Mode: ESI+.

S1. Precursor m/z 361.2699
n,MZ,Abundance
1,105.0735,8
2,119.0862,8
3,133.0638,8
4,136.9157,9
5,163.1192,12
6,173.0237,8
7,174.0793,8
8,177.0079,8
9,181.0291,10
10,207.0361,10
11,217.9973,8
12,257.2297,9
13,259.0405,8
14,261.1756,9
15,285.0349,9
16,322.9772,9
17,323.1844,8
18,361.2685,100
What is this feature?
No annotation. Retention time: 450 s.

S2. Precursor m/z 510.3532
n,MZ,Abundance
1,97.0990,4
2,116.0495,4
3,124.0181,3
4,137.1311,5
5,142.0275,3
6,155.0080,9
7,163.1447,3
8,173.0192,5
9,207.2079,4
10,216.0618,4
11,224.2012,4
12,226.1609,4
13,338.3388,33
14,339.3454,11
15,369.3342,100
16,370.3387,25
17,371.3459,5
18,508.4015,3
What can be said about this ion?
Fragments are those of a lysophosphatidylethanolamine. Mass fits LPE 20:0, C25H52NO7P, as [M+H]+. Retention time: 457 s.
Peaks:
  369.3342 = C23H45O3+ loss of C2H8NO4P
  338.3388 = C22H44NO+ loss of C3H9O6P
  173.0192 = C3H10O6P+
  137.1311 = C10H17+

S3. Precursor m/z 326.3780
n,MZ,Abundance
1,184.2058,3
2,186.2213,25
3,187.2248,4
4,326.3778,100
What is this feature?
Didecyl-dimethylammonium, CCCCCCCCCC[N+](C)(C)CCCCCCCCCC or a close isomer (C22H48N, [M]+). Estimated probability 0.95. Retention time: 460 s.
Possible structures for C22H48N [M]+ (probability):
  Didecyl-dimethylammonium, CCCCCCCCCC[N+](C)(C)CCCCCCCCCC 48%
  none of these 52%
Peaks:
  326.3778 = C22H48N+ precursor
  186.2213 = C12H28N+ loss of C10H20
  184.2058 = C12H26N+ loss of C10H22

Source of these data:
Source: Homo sapiens
Acquired on: maXis
Study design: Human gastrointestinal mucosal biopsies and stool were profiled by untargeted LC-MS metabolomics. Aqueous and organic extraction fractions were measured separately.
Method: organic extract, maXis
Material: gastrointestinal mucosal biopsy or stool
Title: Human dataset
Tags: Human, Gastrointestinal tract
